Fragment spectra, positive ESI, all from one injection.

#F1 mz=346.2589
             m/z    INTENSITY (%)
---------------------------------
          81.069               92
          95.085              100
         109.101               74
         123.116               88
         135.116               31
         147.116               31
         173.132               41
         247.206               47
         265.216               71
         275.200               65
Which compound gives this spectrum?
Main product ions: 95.085 C7H11+, 81.069 C6H9+. Likely formula C18H32O5 ([M+NH4]+, ion C18H36NO5+). RT 13.2 min.

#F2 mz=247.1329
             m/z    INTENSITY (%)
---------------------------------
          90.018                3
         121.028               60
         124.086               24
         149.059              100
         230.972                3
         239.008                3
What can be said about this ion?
Fragments: 149.059 C9H9O2+, 121.028 C7H5O2+. The ion is C15H19O3+. RT 13.4 min.

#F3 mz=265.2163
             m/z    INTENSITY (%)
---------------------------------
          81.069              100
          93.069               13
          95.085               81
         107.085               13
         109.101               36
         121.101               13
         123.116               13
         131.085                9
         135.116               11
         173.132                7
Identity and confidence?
Fragment formulas: 95.085 C7H11+, 81.069 C6H9+. The ion is C17H29O2+. RT 13.6 min.

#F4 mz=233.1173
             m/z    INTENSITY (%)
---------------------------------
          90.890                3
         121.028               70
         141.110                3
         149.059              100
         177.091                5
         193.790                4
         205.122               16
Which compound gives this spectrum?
Main product ions: 149.059 C9H9O2+, 121.028 C7H5O2+. The ion is C14H17O3+. RT 12.9 min.

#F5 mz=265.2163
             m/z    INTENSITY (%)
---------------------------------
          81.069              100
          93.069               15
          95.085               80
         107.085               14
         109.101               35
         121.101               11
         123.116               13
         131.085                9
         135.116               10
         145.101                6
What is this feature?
Fragment formulas: 109.101 C8H13+, 95.085 C7H11+, 93.069 C7H9+, 81.069 C6H9+. The ion is C17H29O2+. RT 13.2 min.

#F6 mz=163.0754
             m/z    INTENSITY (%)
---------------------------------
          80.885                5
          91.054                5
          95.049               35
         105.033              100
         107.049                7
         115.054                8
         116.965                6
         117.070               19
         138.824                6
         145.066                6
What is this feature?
Assigned ions: 117.070 C9H9+, 115.054 C9H7+, 105.033 C7H5O+, 95.049 C6H7O+. The ion is C10H11O2+. RT 12.7 min.
Structure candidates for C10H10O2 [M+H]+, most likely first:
- 0.48 Allyl benzoate, C=CCOC(=O)c1ccccc1
- 0.17 Benzoylacetone, CC(=O)CC(=O)c1ccccc1
- 0.35 other

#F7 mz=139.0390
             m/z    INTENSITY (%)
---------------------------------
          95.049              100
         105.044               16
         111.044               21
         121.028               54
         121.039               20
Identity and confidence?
Peaks explained: 121.028 C7H5O2+, 111.044 C6H7O2+, 95.049 C6H7O+. Likely formula C7H6O3 ([M+H]+, ion C7H7O3+). RT 12.0 min.
Structure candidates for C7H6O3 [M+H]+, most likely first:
- 0.23 4-Hydroxybenzoic acid, O=C(O)c1ccc(O)cc1
- 0.12 3-hydroxybenzoic acid, O=C(O)c1cccc(O)c1
- 0.03 Salicylic acid, O=C(O)c1ccccc1O
- 0.62 other

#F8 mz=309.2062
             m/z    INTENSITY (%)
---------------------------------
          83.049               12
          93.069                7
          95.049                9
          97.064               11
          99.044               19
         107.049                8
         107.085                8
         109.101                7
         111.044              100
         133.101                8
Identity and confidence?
Main product ions: 111.044 C6H7O2+, 107.085 C8H11+, 99.044 C5H7O2+, 97.064 C6H9O+, 95.049 C6H7O+, 83.049 C5H7O+. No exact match. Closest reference: FA 18:3;O2 ([M+H-H2O]+ 293.2111), shifted by +15.9949 (+O). (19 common, 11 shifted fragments) That gives C18H29O4+. The link is tentative. RT 12.5 min.

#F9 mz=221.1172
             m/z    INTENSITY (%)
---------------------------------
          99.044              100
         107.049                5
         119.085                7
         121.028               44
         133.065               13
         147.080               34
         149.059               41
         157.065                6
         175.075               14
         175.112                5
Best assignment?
Main product ions: 175.075 C11H11O2+, 149.059 C9H9O2+, 147.080 C10H11O+, 133.065 C9H9O+, 121.028 C7H5O2+, 99.044 C5H7O2+. The ion is C13H17O3+. RT 13.2 min.

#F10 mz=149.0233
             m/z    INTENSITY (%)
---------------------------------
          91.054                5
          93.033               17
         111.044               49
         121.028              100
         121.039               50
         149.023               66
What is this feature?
Fragments: 121.028 C7H5O2+, 93.033 C6H5O+. The ion is C8H5O3+. RT 12.9 min.

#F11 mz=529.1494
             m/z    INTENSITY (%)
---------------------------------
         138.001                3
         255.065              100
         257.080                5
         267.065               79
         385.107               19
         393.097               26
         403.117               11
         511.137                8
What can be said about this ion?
Fragments: 511.137 C30H23O8+, 403.117 C24H19O6+, 267.065 C16H11O4+, 255.065 C15H11O4+. Likely formula C30H24O9 ([M+H]+, ion C30H25O9+). RT 12.1 min.
Structure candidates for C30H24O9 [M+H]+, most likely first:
- 0.26 Mahuannin D, Oc1ccc(C2Oc3c(c(O)cc4c3C3CC(c5ccc(O)cc5)(Oc5cc(O)cc(O)c53)O4)CC2O)cc1
- 0.06 Oc1ccc(C2Oc3c(cc(O)c4c3C3CC(c5ccc(O)cc5)(Oc5cc(O)cc(O)c53)O4)CC2O)cc1 (in silico)
- 0.68 other

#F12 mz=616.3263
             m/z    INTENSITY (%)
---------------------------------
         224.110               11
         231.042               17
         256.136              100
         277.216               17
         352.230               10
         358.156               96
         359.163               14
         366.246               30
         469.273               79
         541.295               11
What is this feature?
Unassigned. RT 12.7 min.

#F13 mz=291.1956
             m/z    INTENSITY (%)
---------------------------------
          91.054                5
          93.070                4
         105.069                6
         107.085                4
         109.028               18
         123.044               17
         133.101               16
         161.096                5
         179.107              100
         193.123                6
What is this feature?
Assigned ions: 193.123 C12H17O2+, 179.107 C11H15O2+, 133.101 C10H13+, 123.044 C7H7O2+, 109.028 C6H5O2+, 105.069 C8H9+. The ion is C18H27O3+. RT 13.8 min.

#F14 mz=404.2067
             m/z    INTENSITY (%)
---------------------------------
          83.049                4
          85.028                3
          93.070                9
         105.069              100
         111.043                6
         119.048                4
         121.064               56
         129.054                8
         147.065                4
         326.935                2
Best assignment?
Fragment formulas: 121.064 C8H9O+, 105.069 C8H9+. Likely formula C22H26O6 ([M+NH4]+, ion C22H30NO6+). RT 13.5 min.
Structure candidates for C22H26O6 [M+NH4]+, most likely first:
- 0.47 Cc1ccc(C2OC3COC(c4ccc(C)cc4)OC3C(C(O)CO)O2)cc1
- 0.09 Cc1ccc(C2OCC(C(O)C(O)C3COC(c4ccc(C)cc4)O3)O2)cc1
- 0.04 Cc1ccccc1C1OC2COC(c3ccccc3C)OC2C(C(O)CO)O1
- 0.03 Cc1ccc(C2OCC(C3OC(c4ccc(C)cc4)OC3C(O)CO)O2)cc1
- 0.37 other

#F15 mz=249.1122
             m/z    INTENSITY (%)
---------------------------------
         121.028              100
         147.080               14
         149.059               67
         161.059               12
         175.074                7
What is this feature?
Assigned ions: 161.059 C10H9O2+, 149.059 C9H9O2+, 147.080 C10H11O+, 121.028 C7H5O2+. Likely formula C14H16O4 ([M+H]+, ion C14H17O4+). RT 13.5 min.

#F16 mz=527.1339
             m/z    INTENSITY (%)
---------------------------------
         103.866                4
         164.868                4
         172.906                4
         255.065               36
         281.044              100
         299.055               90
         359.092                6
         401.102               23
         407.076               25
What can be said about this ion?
Assigned ions: 299.055 C16H11O6+, 281.044 C16H9O5+. Likely formula C30H22O9 ([M+H]+, ion C30H23O9+). RT 12.6 min.
Structure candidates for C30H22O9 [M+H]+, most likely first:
- 0.48 Daphnodorin A, O=C(c1c(O)cc(O)cc1O)c1c(-c2ccc(O)cc2)oc2cc(O)c3c(c12)OC(c1ccc(O)cc1)CC3
- 0.52 other

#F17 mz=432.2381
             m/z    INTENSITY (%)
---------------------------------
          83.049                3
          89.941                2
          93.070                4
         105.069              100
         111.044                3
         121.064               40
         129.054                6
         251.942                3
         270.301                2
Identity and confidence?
Main product ions: 129.054 C6H9O3+, 121.064 C8H9O+, 105.069 C8H9+. The ion is C24H34NO6+. RT 13.6 min.

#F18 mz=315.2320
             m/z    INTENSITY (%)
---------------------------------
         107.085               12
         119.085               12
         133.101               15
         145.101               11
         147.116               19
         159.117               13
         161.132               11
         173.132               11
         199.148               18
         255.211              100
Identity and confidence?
Main product ions: 255.211 C19H27+, 199.148 C15H19+, 159.117 C12H15+, 147.116 C11H15+, 133.101 C10H13+, 119.085 C9H11+. The ion is C21H31O2+. RT 12.4 min.

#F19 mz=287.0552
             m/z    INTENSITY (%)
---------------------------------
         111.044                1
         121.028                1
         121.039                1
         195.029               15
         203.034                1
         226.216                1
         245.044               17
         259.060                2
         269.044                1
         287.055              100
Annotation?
Peaks explained: 269.044 C15H9O5+, 245.044 C13H9O5+, 203.034 C11H7O4+, 195.029 C9H7O5+, 121.028 C7H5O2+. The ion is C15H11O6+. RT 12.0 min.

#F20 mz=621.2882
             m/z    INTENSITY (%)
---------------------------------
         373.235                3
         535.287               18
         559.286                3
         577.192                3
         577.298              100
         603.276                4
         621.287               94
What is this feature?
Likely formula C30H46O12 ([M+Na]+, ion C30H46NaO12+). RT 12.4 min.

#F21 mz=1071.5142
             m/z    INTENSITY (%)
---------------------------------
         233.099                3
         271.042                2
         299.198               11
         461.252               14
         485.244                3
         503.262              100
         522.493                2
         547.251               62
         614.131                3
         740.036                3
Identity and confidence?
Not annotated. RT 12.0 min.

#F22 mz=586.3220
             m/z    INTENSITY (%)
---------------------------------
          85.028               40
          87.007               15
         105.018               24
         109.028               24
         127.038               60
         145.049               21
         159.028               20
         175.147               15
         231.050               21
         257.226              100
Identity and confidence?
Main product ions: 257.226 C19H29+, 127.038 C6H7O3+, 85.028 C4H5O2+. Likely formula C29H44O11 ([M+NH4]+, ion C29H48NO11+). RT 12.2 min.

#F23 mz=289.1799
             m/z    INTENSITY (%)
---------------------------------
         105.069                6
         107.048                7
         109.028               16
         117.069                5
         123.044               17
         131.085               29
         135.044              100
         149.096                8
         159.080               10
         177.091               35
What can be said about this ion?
Fragments: 177.091 C11H13O2+, 135.044 C8H7O2+, 131.085 C10H11+, 123.044 C7H7O2+. The ion is C18H25O3+. RT 13.3 min.

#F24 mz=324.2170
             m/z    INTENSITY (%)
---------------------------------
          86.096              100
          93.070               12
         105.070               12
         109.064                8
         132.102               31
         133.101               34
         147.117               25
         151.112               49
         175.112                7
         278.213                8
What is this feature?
Marker ions: 86.096 leucine/isoleucine immonium. Level 2: JA-L-Ile | C18H29NO4 | [M+H]+ | CCC=CCC1C(=O)CCC1CC(=O)NC(C(=O)O)C(C)CC Stereochemistry is not determined. RT 13.0 min.

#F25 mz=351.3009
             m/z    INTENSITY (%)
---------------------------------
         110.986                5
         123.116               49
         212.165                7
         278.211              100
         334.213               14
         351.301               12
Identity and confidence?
Fragments: 278.211 C17H28NO2+, 212.165 C12H22NO2+, 123.116 C9H15+. Likely formula C21H38N2O2 ([M+H]+, ion C21H39N2O2+). RT 12.2 min.
Structure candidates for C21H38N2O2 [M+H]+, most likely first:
- 0.23 CCCCCCCCC1CC(=O)N(C2CC(C)(C)NC(C)(C)C2)C1=O
- 0.05 CCC1C(=O)N(C2CC(C)(C)NC(C)(C)C2)C(=O)C1C(C)(CC)CC
- 0.04 CCC(C)(C)CC1C(=O)N(C2CC(C)(C)NC(C)(C)C2)C(=O)C1(C)C
- 0.68 other

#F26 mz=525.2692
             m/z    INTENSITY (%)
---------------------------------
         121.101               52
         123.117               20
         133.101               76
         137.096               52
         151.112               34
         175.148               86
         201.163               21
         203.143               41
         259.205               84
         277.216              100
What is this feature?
Fragment formulas: 277.216 C18H29O2+, 259.205 C18H27O+, 175.148 C13H19+, 133.101 C10H13+. The ion is C27H41O10+. RT 12.0 min.

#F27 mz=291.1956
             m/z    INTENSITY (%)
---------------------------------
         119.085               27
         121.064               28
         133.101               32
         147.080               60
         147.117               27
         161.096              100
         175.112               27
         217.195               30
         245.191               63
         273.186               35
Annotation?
Assigned ions: 161.096 C11H13O+, 147.080 C10H11O+. The ion is C18H27O3+. RT 12.7 min.
Structure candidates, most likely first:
- 0.09 CCC=CC=C1C(=O)C=CC1CCCCCCCC(=O)O as [M+H]+
- 0.04 16-J1-PhytoP, CCC(O)C=CC1C(=O)C=CC1CCCCCCCC(=O)O as [M+H-H2O]+
- 0.87 other

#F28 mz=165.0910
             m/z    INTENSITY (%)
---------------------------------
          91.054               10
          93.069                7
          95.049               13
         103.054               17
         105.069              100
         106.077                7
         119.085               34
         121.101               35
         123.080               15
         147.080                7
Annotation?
Fragment formulas: 121.101 C9H13+, 119.085 C9H11+, 105.069 C8H9+. Level 3: related to the [M+H]+ ion of 6-Methylcoumarin, Cc1ccc2oc(=O)ccc2c1, with +H4 (+4.0313 Da). 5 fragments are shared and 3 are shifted. Likely C10H12O2, observed as [M+H]+. Suggests four more hydrogens. The scaffold is a hypothesis. RT 12.6 min.

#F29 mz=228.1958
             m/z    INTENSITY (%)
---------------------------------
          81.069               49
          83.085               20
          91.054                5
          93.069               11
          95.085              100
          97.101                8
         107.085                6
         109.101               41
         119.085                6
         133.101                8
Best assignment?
The ion is C13H26NO2+. RT 12.9 min.

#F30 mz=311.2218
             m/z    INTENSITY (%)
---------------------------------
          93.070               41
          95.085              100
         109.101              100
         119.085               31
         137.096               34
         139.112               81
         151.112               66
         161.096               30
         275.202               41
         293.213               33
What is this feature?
Peaks explained: 139.112 C9H15O+, 109.101 C8H13+, 95.085 C7H11+. The ion is C18H31O4+. RT 13.0 min.

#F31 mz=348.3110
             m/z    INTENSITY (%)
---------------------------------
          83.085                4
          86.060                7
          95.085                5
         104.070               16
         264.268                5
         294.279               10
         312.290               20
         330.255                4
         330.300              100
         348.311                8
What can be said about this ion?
Fragment formulas: 330.300 C19H40NO3+, 104.070 C4H10NO2+. Likely formula C19H41NO4 ([M+H]+, ion C19H42NO4+). RT 12.8 min.

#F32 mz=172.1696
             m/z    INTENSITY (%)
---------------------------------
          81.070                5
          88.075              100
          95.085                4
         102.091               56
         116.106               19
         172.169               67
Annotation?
Assigned ions: 102.091 C5H12NO+, 88.075 C4H10NO+. Likely formula C10H21NO ([M+H]+, ion C10H22NO+). RT 13.9 min.
Structure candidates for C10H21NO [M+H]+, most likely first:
- 0.20 Decanamide, CCCCCCCCCC(N)=O
- 0.80 other

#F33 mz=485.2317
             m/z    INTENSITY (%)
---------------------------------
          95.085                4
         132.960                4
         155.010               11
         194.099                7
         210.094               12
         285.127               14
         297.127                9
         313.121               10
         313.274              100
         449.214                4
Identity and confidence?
Unassigned. RT 13.2 min.

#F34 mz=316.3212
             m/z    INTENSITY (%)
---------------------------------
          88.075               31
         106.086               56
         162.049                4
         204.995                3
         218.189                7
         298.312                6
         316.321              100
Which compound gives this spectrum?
The ion is C19H42NO2+. RT 13.7 min.

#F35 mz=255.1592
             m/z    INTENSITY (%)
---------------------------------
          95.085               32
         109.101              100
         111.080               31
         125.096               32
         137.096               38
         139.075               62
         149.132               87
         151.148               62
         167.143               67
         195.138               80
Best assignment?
Main product ions: 195.138 C12H19O2+, 149.132 C11H17+, 109.101 C8H13+. The ion is C14H23O4+. RT 13.5 min.

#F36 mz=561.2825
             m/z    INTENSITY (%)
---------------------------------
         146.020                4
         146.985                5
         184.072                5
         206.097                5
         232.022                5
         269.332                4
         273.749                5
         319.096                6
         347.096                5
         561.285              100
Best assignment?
Unassigned. RT 12.6 min.

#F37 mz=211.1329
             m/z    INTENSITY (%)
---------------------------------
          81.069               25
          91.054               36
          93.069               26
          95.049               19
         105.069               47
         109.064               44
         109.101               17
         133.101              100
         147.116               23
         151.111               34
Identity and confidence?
Fragments: 133.101 C10H13+, 109.064 C7H9O+, 105.069 C8H9+, 91.054 C7H7+. [M+H]+, C12H18O3, CCC=CCC1C(=O)CCC1CC(=O)O, Jasmonic acid [level 2]. RT 12.1 min.

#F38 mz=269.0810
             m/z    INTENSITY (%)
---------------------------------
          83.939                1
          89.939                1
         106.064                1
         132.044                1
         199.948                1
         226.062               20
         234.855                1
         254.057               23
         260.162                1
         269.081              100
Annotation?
Likely formula C16H12O4 ([M+H]+, ion C16H13O4+). RT 12.6 min.
Structure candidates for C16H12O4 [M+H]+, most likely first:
- 0.14 Tectochrysin, COc1cc(O)c2c(=O)cc(-c3ccccc3)oc2c1
- 0.86 other

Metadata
Organism or sample type: Sorghum bicolor
MS platform: Orbitrap Fusion
Preparation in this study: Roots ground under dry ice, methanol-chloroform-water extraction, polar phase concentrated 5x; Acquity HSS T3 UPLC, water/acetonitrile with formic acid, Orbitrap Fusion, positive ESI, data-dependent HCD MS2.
Strain: accession PI56
Method: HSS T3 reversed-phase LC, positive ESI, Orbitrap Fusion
Material: root
Title: Sorghum Root Metabolomics
